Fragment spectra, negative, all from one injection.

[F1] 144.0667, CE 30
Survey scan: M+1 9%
above 10% of base peak:
100.0768 [C5H10NO- (CO2 lost)]	82.0662 [C5H8N- (CH2O3 lost)]	144.0667 [C6H10NO3- precursor]	60.9930 [CHO3- (C5H9N lost)]
below 10%:
66.0349 [C4H4N- (C2H6O3 lost)]	58.0299 [C2H4NO- (C4H6O2 lost)]
Call: Ion C6H10NO3-, likely [M-H]- of C6H11NO3; structure open. Estimated probability 0.98. Retention 4.0 min.
Ranked candidates for C6H11NO3 [M-H]-: 2-(hydroxyimino)isohexanoic acid, CC(C)CC(=NO)C(=O)O: 0.37 | other: 0.63

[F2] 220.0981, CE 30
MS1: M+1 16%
above 10% of base peak:
164.0718 [C9H10NO2- (piece *NC(Cc1ccccc1)C(=O)O)]	220.0981 [C12H14NO3- precursor]	91.0553 [C7H7- (piece *Cc1ccccc1)]	147.0453 [C9H7O2- (piece *C(Cc1ccccc1)C(=O)O)]	84.0456 [C4H6NO-]	72.0456 [C3H6NO-]
below 10%:
201.8367	129.8674	67.9455
Call: [M-H]- of C12H15NO3: 3-phenyl-2-(propanoylamino)propanoic acid, CCC(=O)NC(Cc1ccccc1)C(=O)O. Likely class: Carboxylic acids and derivatives. Estimated probability 0.93. Retention 4.1 min.
Ranked candidates for C12H15NO3 [M-H]-: 3-phenyl-2-(propanoylamino)propanoic acid, CCC(=O)NC(Cc1ccccc1)C(=O)O: 0.93 | other: 0.07

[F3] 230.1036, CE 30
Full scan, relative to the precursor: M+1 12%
above 10% of base peak:
142.0874 [C7H12NO2- (C3H4O3 lost)]	168.1031 [C9H14NO2- (CH2O3 lost)]	186.1138 [C9H16NO3- (CO2 lost)]	82.0296 [C4H4NO-]	129.0558 [C6H9O3-]	114.0925 [C6H12NO-]
below 10%:
186.0779 [C8H12NO4- (C2H4O lost)]	85.0659 [C5H9O-]	72.0456 [C3H6NO-]	140.1068	180.1800	164.1936
Call: Ion C10H16NO5-, likely [M-H]- of C10H17NO5; structure open. Likely class: Carboxylic acids and derivatives. Estimated probability 0.99. Retention 4.1 min.

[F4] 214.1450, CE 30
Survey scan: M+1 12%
above 10% of base peak:
214.1448 [C11H20NO3- precursor]	197.1184 [C11H17O3- (NH3 lost)]	125.8732	153.1284 [C10H17O- (CH3NO2 lost)]
below 10%:
196.1347 [C11H18NO2- (H2O lost)]	170.1186 [C9H16NO2- (C2H4O lost)]	170.1548	123.8776	130.0865	88.0404
Call: Ion C11H20NO3-, likely [M-H]- of C11H21NO3; structure open. Estimated probability 0.98. Retention 4.1 min.

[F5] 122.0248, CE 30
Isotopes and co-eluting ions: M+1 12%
above 10% of base peak:
122.0246 [C6H4NO2- precursor]	94.0297 [C5H4NO- (CO lost)]
below 10%:
78.0348 [C5H4N- (CO2 lost)]	61.9880	103.1164	60.9236
Call: Ion formula C6H4NO2-; adduct and structure open. Likely class: Pyridines and derivatives. Estimated probability 1.00. Retention 4.1 min.

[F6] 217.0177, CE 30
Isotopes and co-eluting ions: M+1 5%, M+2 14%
above 10% of base peak:
137.0609 [C8H9O2- (SO3 lost)]	217.0177 [C8H9O5S- precursor]	127.8703	79.9574
below 10%:
129.8679	80.9653 [HO3S-]	79.9330	156.0669
Call: Ion C8H9O5S-, likely [M-H]- of C8H10O5S; structure open. Likely class: Organic sulfuric acids and derivatives. Estimated probability 1.00. Retention 4.1 min.
Ranked candidates for C8H10O5S [M-H]-: Tyrosol 4-sulfate, O=S(=O)(O)Oc1ccc(CCO)cc1: 0.22 | (5-ethyl-2-hydroxyphenyl)oxidanesulfonic acid, CCc1ccc(O)c(OS(=O)(=O)O)c1: 0.06 | 2-(methoxymethyl)phenyl hydrogen sulfate, COCc1ccccc1OS(=O)(=O)O: 0.03 | other: 0.69

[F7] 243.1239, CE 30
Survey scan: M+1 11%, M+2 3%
above 10% of base peak:
225.1133 [C12H17O4- (H2O lost)]	243.1242 [C12H19O5- precursor]	99.0090 [C4H3O3- (piece *C(=O)CCC(=O)O)]	207.1029 [C12H15O3- (2 H2O lost)]	199.1341 [C11H19O3- (CO2 lost)]	181.1231 [C11H17O2- (CH2O3 lost)]
below 10%:
59.0137
Call: Neutral formula C12H20O5 ([M-H]-); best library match 4-Oxododecanedioic acid, SMILES O=C(O)CCCCCCCC(=O)CCC(=O)O. Belongs to Organic acids and derivatives > Keto acids and derivatives. Retention 4.1 min.

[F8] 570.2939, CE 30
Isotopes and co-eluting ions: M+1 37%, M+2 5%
above 10% of base peak:
570.2935 [C29H40N5O7- precursor]	227.1400 [C11H19N2O3-]	471.2626	313.1923 [C19H25N2O2-]	199.1243 [C13H15N2-]	243.1147 [C14H15N2O2-]	212.1045 [C9H14N3O3-]	130.0877 [C6H12NO2-]
below 10%:
357.1810	227.1665	194.0935 [C9H12N3O2-]	183.1508 [C10H19N2O-]	115.0513 [C4H7N2O2-]	342.1443	152.9962	191.2122
Call: Ion C29H40N5O7-, likely [M-H]- of C29H41N5O7; structure open. Estimated probability 1.00. Retention 4.1 min.

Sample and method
Source: Lacticaseibacillus casei
Instrument: Thermo Orbitrap Exploris 120
Dose: 1.5 mM
Method: negative ion mode, reversed phase
Material: bacterial cells
Treatment: hydrogen peroxide oxidative stress
Genotype: wild type
Time: 2 hours
Medium: MRS
Data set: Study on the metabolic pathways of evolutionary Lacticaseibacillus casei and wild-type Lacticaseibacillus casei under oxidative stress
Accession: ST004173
